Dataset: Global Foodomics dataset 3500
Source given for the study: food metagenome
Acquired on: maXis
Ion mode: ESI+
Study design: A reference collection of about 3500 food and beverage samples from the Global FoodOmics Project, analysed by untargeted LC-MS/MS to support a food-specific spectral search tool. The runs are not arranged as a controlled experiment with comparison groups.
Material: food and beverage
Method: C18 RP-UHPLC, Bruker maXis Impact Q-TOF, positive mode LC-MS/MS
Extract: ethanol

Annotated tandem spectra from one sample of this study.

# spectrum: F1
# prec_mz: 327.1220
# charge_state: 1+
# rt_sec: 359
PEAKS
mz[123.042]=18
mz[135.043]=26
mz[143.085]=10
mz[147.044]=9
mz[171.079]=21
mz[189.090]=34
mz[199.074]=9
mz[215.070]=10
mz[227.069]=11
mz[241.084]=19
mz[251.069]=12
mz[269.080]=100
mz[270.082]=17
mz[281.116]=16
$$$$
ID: Peaks explained: 269.080 C16H13O4+, 241.084 C15H13O3+, 189.090 C12H13O2+, 171.079 C12H11O+, 135.043 C8H7O2+, 123.042 C7H7O2+. Ion formula C19H19O5+; adduct and structure open. (p = 0.99)

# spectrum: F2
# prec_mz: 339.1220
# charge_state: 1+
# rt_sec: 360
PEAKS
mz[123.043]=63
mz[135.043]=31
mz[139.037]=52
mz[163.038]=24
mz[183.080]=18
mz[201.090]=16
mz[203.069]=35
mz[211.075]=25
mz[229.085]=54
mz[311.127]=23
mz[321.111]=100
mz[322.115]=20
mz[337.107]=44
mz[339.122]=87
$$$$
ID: Peaks explained: 321.111 C20H17O4+, 123.043 C7H7O2+. Ion formula C20H19O5+; adduct and structure open. (p = 1.00)

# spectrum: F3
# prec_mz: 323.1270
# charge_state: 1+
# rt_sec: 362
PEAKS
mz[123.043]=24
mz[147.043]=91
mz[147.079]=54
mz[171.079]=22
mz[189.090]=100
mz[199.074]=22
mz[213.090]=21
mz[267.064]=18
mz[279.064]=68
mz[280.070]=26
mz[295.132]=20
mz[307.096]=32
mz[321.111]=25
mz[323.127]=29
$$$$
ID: Main product ions: 189.090 C12H13O2+, 147.043 C9H7O2+. Ion formula C20H19O4+; adduct and structure open. Likely class: Isoflavonoids. (p = 1.00)

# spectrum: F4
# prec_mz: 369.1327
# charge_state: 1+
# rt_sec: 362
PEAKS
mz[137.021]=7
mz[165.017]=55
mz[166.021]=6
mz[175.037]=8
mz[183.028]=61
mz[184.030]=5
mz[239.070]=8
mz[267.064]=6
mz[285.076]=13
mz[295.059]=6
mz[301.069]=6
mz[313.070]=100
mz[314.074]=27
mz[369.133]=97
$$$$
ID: Fragments: 313.070 C17H13O6+, 183.028 C8H7O5+, 165.017 C8H5O4+. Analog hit: Wighteone | CC(C)=CCc1c(O)cc2occ(-c3ccc(O)cc3)c(=O)c2c1O | [M+H]+ | delta +30.0106 | +CH2O. Likely C21H20O6, observed as [M+H]+. The formula is firmer than the structure.

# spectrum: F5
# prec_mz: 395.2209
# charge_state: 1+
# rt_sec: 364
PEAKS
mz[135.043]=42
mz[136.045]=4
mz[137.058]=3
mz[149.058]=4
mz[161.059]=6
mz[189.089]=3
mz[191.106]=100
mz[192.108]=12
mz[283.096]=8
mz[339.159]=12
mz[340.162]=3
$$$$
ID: Assigned ions: 339.159 C21H23O4+, 191.106 C12H15O2+, 135.043 C8H7O2+. Ion C25H31O4+, likely [M+H]+ of C25H30O4; structure open. (p = 0.96)

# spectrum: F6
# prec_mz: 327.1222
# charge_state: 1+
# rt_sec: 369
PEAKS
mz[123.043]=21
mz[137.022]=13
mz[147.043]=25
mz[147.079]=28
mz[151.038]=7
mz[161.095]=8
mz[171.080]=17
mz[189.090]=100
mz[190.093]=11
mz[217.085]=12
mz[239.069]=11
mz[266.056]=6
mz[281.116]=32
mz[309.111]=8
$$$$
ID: Peaks explained: 281.116 C18H17O3+, 189.090 C12H13O2+, 171.080 C12H11O+, 147.079 C10H11O+, 147.043 C9H7O2+, 123.043 C7H7O2+. Ion formula C19H19O5+; adduct and structure open. (p = 1.00)

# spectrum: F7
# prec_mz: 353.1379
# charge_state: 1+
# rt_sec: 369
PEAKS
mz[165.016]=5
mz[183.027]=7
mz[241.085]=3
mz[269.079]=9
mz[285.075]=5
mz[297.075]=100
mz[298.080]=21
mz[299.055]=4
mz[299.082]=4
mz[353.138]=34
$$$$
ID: Fragments: 297.075 C17H13O5+, 269.079 C16H13O4+, 183.027 C8H7O5+. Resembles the [M+H]+ spectrum of Dihydroalpinumisoflavone (CC1(C)CCc2c(cc3occ(-c4ccc(O)cc4)c(=O)c3c2O)O1, m/z 339.1227); the precursor differs by +CH2. Likely C21H20O5, observed as [M+H]+. Most simply one more CH2 (methylated form or homolog), position undetermined. The scaffold is a hypothesis.

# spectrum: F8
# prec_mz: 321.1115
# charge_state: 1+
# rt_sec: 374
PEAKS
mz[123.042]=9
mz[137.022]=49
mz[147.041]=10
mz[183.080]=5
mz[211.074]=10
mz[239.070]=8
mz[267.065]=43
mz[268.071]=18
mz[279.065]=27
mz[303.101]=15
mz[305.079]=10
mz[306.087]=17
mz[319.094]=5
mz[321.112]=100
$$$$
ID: Main product ions: 267.065 C16H11O4+, 137.022 C7H5O3+. Ion formula C20H17O4+; adduct and structure open. (p = 1.00)

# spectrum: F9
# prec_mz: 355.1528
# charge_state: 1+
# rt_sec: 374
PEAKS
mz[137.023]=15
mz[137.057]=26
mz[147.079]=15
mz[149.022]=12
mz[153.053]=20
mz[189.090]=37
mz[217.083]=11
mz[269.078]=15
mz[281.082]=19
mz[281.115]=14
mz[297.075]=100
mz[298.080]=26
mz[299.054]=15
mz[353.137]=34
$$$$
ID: Peaks explained: 297.075 C17H13O5+, 269.078 C16H13O4+, 189.090 C12H13O2+, 153.053 C8H9O3+, 147.079 C10H11O+, 137.023 C7H5O3+. Ion formula C21H23O5+; adduct and structure open. (p = 0.97)

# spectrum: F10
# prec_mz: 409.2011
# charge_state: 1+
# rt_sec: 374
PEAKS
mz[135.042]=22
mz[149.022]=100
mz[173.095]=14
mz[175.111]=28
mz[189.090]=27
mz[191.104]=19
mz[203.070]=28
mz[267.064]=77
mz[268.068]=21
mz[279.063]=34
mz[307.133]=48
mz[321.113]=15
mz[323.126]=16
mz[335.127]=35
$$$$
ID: Assigned ions: 335.127 C21H19O4+, 307.133 C20H19O3+, 267.064 C16H11O4+, 149.022 C8H5O3+. Ion C25H29O5+, likely [M+H]+ of C25H28O5; structure open. (p = 0.96)

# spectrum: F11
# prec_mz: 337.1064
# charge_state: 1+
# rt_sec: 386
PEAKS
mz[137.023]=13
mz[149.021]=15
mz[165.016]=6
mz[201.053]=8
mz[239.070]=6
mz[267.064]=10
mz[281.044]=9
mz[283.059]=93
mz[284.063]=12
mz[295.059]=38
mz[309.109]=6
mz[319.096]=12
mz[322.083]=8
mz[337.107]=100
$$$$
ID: Peaks explained: 295.059 C17H11O5+, 283.059 C16H11O5+. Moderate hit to Glabrone, CC1(C)C=Cc2c(ccc(-c3coc4cc(O)ccc4c3=O)c2O)O1; C20H16O5 as [M+H]+. The formula is firmer than the structure.

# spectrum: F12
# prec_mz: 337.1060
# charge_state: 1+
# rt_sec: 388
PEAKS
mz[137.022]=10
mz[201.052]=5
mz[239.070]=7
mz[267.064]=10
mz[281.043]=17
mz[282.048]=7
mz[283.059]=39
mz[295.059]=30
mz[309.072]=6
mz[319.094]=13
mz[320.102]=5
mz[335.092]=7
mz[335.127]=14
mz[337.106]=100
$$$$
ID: Fragment formulas: 319.094 C20H15O4+, 295.059 C17H11O5+, 283.059 C16H11O5+. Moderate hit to Glabrone, CC1(C)C=Cc2c(ccc(-c3coc4cc(O)ccc4c3=O)c2O)O1; C20H16O5 as [M+H]+. The formula is firmer than the structure.

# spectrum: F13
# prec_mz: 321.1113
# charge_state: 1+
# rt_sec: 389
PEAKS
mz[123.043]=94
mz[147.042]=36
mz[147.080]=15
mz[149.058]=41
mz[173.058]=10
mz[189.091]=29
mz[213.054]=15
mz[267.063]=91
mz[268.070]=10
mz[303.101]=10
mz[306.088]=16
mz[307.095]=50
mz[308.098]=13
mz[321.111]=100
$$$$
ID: Fragment formulas: 307.095 C19H15O4+, 267.063 C16H11O4+, 189.091 C12H13O2+, 149.058 C9H9O2+, 147.042 C9H7O2+, 123.043 C7H7O2+. Ion formula C20H17O4+; adduct and structure open. (p = 0.96)

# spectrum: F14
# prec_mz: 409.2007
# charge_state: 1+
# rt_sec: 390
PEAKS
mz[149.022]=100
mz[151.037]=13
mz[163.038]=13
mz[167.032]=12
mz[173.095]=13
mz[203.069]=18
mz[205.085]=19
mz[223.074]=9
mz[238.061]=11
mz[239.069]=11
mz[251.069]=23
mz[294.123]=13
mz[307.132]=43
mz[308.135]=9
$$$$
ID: Fragments: 307.132 C20H19O3+, 251.069 C16H11O3+, 205.085 C12H13O3+, 203.069 C12H11O3+, 151.037 C8H7O3+, 149.022 C8H5O3+. Ion formula C25H29O5+; adduct and structure open. (p = 1.00)

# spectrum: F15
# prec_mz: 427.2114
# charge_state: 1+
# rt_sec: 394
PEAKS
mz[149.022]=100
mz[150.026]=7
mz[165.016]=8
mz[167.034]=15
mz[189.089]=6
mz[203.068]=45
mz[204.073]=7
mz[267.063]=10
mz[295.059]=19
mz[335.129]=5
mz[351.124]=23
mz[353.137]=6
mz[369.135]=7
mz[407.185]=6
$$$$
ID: Peaks explained: 267.063 C16H11O4+, 203.068 C12H11O3+, 167.034 C8H7O4+, 149.022 C8H5O3+. Ion C25H31O6+, likely [M+H]+ of C25H30O6; structure open. (p = 0.93)

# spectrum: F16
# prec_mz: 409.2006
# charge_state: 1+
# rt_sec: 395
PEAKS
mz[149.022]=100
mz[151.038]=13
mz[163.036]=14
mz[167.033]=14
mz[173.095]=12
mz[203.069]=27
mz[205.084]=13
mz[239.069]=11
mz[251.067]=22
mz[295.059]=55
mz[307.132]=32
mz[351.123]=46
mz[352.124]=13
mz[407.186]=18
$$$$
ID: Ion C25H29O5+, likely [M+H]+ of C25H28O5; structure open. (p = 0.92)

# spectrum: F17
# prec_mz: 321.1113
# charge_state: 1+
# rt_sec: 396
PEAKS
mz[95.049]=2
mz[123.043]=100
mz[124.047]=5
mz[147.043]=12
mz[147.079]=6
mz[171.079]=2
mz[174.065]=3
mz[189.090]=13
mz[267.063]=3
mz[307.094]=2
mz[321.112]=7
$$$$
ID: Fragments: 189.090 C12H13O2+, 147.079 C10H11O+, 147.043 C9H7O2+, 123.043 C7H7O2+. Ion formula C20H17O4+; adduct and structure open. (p = 0.96)

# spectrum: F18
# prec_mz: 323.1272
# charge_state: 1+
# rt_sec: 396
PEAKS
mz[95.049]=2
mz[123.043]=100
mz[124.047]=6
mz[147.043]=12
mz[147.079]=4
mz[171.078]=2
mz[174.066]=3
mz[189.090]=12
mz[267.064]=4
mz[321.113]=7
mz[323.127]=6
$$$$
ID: Peaks explained: 189.090 C12H13O2+, 147.043 C9H7O2+, 123.043 C7H7O2+. Ion C20H19O4+, likely [M+H]+ of C20H18O4; structure open. (p = 0.94).
Possible structures for C20H18O4 [M+H]+ (probability): C=C(C)C1Cc2cc3c(cc2O1)OCC1c2ccc(O)cc2OC31 14%; Phaseollin, CC1(C)C=Cc2c(ccc3c2OC2c4ccc(O)cc4OCC32)O1 8%; Neorautenol, CC1(C)C=Cc2cc3c(cc2O1)OCC1c2ccc(O)cc2OC31 8%; C=C(C)C1Cc2c(ccc3c2OC2c4ccc(O)cc4OCC32)O1 7%; Isoneorautenol, CC1(C)C=Cc2cc3c(cc2O1)OC1c2ccc(O)cc2OCC31 6%; not listed 57%

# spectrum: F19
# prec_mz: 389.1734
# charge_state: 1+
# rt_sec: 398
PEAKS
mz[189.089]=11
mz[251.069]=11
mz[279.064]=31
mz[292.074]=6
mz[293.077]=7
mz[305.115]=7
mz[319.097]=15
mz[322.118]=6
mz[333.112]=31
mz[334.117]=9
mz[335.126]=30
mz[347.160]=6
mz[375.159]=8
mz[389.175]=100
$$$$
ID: Fragment formulas: 335.126 C21H19O4+, 333.112 C21H17O4+, 279.064 C17H11O4+, 251.069 C16H11O3+. Ion formula C25H25O4+; adduct and structure open. (p = 0.98)

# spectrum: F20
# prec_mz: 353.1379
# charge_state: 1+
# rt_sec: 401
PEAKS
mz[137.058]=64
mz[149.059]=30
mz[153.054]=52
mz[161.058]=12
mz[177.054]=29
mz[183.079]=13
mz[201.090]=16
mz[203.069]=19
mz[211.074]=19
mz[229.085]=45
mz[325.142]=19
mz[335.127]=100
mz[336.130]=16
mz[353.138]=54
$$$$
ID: Fragments: 335.127 C21H19O4+, 153.054 C8H9O3+, 137.058 C8H9O2+. Ion formula C21H21O5+; adduct and structure open. (p = 1.00)

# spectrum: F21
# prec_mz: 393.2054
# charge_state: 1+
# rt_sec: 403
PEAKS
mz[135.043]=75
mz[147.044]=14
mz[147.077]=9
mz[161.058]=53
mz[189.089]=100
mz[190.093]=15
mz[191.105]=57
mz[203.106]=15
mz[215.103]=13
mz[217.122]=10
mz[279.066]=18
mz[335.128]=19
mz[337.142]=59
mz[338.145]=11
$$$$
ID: Fragments: 337.142 C21H21O4+, 189.089 C12H13O2+, 135.043 C8H7O2+. Ion C25H29O4+, likely [M+H]+ of C25H28O4; structure open. Likely class: Isoflavonoids. (p = 0.97).
Possible structures for C25H28O4 [M+H]+ (probability): Hispaglabridin A, CC(C)=CCc1c(O)ccc(C2COc3c(ccc4c3C=CC(C)(C)O4)C2)c1O 11%; not listed 89%

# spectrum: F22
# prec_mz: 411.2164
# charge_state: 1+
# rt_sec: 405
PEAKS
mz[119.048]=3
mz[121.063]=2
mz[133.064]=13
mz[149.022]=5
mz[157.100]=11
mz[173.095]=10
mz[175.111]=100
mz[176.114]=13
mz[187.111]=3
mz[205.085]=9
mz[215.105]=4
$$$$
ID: Assigned ions: 175.111 C12H15O+, 173.095 C12H13O+, 157.100 C12H13+, 133.064 C9H9O+. Ion C25H31O5+, likely [M+H]+ of C25H30O5; structure open. Likely class: Linear 1,3-diarylpropanoids. (p = 0.95)

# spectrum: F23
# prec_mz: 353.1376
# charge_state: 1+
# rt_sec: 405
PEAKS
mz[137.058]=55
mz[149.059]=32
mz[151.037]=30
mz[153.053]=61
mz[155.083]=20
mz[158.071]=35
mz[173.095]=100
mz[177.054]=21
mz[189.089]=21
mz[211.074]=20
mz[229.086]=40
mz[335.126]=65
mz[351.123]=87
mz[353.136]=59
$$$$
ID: Fragments: 335.126 C21H19O4+, 229.086 C14H13O3+, 173.095 C12H13O+, 153.053 C8H9O3+, 149.059 C9H9O2+, 137.058 C8H9O2+. Tentative composition C21H21O5+. (p = 0.73)

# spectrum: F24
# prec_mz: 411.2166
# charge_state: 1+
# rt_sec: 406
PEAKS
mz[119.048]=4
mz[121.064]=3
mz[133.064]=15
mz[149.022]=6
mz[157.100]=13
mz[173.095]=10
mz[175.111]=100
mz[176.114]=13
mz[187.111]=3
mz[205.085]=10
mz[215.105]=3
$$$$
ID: Main product ions: 175.111 C12H15O+, 133.064 C9H9O+. Ion C25H31O5+, likely [M+H]+ of C25H30O5; structure open. Likely class: Linear 1,3-diarylpropanoids. (p = 0.95)

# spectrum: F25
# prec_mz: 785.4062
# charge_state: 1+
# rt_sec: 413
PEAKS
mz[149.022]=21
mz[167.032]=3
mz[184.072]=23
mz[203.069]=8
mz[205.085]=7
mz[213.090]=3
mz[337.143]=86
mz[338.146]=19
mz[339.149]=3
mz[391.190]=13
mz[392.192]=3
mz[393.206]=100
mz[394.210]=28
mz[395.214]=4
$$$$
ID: Ion formula C50H57O8+; adduct and structure open. (p = 0.93)

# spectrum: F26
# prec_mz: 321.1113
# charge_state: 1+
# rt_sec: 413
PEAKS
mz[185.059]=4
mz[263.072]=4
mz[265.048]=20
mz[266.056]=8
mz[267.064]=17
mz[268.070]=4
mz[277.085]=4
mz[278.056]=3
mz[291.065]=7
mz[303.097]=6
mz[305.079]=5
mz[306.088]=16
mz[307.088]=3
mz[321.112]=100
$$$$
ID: Assigned ions: 267.064 C16H11O4+, 265.048 C16H9O4+. Ion formula C20H17O4+; adduct and structure open. (p = 1.00)

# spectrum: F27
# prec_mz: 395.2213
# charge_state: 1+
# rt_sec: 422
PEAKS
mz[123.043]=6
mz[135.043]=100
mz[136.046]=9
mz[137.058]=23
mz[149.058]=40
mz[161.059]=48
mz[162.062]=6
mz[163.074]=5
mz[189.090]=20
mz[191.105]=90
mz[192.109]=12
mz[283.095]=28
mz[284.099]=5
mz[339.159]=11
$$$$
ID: Main product ions: 191.105 C12H15O2+, 161.059 C10H9O2+, 149.058 C9H9O2+, 135.043 C8H7O2+. Ion C25H31O4+, likely [M+H]+ of C25H30O4; structure open. Likely class: Isoflavonoids. (p = 0.95)

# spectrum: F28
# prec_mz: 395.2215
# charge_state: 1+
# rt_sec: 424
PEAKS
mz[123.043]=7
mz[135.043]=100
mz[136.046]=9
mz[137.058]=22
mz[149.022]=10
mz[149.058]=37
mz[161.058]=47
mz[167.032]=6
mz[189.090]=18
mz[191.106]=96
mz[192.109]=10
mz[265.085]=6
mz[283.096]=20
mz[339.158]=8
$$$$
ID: Fragment formulas: 191.106 C12H15O2+, 161.058 C10H9O2+, 135.043 C8H7O2+. Ion C25H31O4+, likely [M+H]+ of C25H30O4; structure open. (p = 0.95)

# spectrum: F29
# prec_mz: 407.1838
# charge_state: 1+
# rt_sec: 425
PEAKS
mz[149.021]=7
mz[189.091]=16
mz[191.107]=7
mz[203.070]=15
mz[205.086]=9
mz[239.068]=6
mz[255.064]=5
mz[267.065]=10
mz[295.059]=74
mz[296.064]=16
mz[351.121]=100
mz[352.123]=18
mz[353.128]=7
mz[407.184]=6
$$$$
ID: Main product ions: 351.121 C21H19O5+, 295.059 C17H11O5+. Ion C25H27O5+, likely [M+H]+ of C25H26O5; structure open. (p = 0.93)

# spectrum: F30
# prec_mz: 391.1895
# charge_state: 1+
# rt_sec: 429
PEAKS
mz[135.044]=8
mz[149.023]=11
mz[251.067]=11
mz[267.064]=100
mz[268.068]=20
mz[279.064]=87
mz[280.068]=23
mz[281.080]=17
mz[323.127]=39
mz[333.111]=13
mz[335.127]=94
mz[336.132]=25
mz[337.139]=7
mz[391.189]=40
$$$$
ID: Peaks explained: 335.127 C21H19O4+, 323.127 C20H19O4+, 279.064 C17H11O4+, 267.064 C16H11O4+. [M+H]+, C25H26O4, CC(C)=CCc1cc(-c2coc3c(CC=C(C)C)c(O)ccc3c2=O)ccc1O, Erysubin F [level 2]

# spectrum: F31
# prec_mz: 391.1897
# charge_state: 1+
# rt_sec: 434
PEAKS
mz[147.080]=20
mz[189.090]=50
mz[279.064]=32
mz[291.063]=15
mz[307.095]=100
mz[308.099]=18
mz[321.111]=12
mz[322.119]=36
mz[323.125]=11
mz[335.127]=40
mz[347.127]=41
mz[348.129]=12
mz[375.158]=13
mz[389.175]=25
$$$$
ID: Fragments: 347.127 C22H19O4+, 335.127 C21H19O4+, 307.095 C19H15O4+, 279.064 C17H11O4+, 189.090 C12H13O2+, 147.080 C10H11O+. Ion C25H27O4+, likely [M+H]+ of C25H26O4; structure open. Likely class: Isoflavonoids. (p = 0.93)

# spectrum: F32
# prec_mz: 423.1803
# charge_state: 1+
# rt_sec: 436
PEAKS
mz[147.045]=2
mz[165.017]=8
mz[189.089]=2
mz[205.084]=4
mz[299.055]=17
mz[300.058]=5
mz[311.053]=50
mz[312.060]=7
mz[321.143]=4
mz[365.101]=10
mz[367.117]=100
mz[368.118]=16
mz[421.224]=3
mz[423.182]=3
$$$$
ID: Peaks explained: 367.117 C21H19O6+, 365.101 C21H17O6+, 311.053 C17H11O6+, 299.055 C16H11O6+. Ion C25H27O6+, likely [M+H]+ of C25H26O6; structure open. (p = 0.94)

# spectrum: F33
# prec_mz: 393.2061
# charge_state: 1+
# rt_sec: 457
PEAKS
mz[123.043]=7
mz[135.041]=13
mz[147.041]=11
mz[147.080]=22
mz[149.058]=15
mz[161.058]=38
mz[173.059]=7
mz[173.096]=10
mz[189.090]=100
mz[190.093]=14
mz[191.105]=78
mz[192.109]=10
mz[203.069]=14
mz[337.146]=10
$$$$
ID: Fragments: 191.105 C12H15O2+, 189.090 C12H13O2+. Ion C25H29O4+, likely [M+H]+ of C25H28O4; structure open. (p = 0.95).
Possible structures for C25H28O4 [M+H]+ (probability): Hispaglabridin A, CC(C)=CCc1c(O)ccc(C2COc3c(ccc4c3C=CC(C)(C)O4)C2)c1O 11%; not listed 89%
